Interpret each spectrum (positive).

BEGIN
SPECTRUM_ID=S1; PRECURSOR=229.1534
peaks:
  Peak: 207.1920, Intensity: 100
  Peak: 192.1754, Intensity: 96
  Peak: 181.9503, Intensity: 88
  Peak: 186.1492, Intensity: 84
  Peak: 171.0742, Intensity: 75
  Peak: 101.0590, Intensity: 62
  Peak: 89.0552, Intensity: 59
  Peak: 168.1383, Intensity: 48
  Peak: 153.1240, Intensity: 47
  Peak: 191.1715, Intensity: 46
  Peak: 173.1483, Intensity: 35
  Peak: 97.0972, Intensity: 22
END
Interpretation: No confident match or formula. RT 3.0 min.

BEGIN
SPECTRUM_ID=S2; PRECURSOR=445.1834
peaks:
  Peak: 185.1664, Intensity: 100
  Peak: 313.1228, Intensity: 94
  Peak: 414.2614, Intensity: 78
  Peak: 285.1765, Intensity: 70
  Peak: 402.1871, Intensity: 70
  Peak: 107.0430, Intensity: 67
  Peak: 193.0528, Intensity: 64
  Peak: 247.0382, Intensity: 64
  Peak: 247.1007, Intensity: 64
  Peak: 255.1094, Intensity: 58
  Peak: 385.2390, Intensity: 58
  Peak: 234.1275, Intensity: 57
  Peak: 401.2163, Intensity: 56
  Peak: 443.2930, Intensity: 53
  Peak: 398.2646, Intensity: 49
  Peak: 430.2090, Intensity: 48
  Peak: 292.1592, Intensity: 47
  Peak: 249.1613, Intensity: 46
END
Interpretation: No annotation. RT 3.1 min.

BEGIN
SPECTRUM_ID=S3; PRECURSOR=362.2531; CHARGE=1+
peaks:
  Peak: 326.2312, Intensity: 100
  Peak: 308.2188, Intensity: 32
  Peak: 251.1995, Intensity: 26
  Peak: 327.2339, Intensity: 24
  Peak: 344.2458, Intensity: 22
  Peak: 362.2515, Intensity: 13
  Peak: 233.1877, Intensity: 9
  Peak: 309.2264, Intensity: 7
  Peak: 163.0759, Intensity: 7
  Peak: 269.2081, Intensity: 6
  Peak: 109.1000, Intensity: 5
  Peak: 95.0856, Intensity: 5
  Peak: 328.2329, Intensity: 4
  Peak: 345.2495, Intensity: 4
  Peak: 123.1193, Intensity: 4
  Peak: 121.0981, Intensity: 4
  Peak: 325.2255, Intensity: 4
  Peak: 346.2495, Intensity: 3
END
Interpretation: C18H36NO6+; most likely C18H35NO6 as [M+H]+. No structure assigned. Class: Carboxylic acids and derivatives. RT 3.3 min.
Chance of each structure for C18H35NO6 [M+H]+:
- O=C(O)CNC(=O)CCCCCCCC(O)C(O)CCCCCCO (in silico) 0.17
- not listed 0.83
Annotated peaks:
- 95.0856 = C7H11+
- 109.1000 = C8H13+
- 163.0759 = C10H11O2+
- 233.1877 = C16H25O+
- 251.1995 = C16H27O2+
- 309.2264 = C15H33O6+ (loss of C3H3N)
- 326.2312 = C18H32NO4+ (loss of 2 H2O)
- 362.2515 = C18H36NO6+ precursor

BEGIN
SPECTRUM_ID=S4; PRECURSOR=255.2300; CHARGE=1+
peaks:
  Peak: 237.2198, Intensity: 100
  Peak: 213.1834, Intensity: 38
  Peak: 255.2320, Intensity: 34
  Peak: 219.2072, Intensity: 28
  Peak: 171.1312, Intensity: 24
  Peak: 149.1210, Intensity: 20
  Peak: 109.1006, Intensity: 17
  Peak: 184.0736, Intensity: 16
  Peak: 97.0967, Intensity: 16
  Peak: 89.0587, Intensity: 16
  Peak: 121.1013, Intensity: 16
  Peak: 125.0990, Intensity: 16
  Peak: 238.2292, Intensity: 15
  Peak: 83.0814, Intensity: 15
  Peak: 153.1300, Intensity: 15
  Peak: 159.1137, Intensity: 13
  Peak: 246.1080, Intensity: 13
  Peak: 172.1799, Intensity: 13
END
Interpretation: C16H31O2+; most likely C16H30O2 as [M+H]+. No structure assigned. RT 3.4 min.
Annotated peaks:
- 109.1006 = C8H13+
- 121.1013 = C9H13+
- 213.1834 = C13H25O2+ (loss of C3H6)
- 237.2198 = C16H29O+ (loss of H2O)
- 255.2320 = C16H31O2+ precursor

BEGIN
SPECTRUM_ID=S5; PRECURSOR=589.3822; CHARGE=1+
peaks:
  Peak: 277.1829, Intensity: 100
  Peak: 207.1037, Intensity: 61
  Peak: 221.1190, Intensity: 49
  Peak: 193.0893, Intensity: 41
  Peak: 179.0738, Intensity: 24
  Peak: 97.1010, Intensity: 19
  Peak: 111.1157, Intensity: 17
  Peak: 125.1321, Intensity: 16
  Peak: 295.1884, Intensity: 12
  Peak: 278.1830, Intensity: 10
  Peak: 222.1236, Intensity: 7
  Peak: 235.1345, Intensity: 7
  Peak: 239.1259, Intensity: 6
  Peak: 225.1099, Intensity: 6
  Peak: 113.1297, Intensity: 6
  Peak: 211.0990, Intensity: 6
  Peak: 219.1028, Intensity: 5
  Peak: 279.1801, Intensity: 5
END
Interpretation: Ion formula C28H61O8S2+; adduct and structure open. RT 4.8 min.
Annotated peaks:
- 97.1010 = C7H13+
- 111.1157 = C8H15+
- 125.1321 = C9H17+
- 179.0738 = C7H15O3S+
- 193.0893 = C8H17O3S+
- 207.1037 = C9H19O3S+
- 211.0990 = C8H19O4S+
- 221.1190 = C10H21O3S+
- 225.1099 = C12H17O4+
- 235.1345 = C11H23O3S+
- 239.1259 = C13H19O4+
- 277.1829 = C14H29O3S+
- 295.1884 = C17H27O4+

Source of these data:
Source: Homo sapiens
Mass spectrometer: maXis
Study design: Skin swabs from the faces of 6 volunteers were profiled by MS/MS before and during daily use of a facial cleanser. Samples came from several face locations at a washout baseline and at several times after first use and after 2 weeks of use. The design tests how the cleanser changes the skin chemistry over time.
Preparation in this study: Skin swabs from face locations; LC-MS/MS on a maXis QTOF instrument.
Material: facial skin swab
Treatment: Colgate facial cleanser
Time: day 14, 88 hours after use
Title: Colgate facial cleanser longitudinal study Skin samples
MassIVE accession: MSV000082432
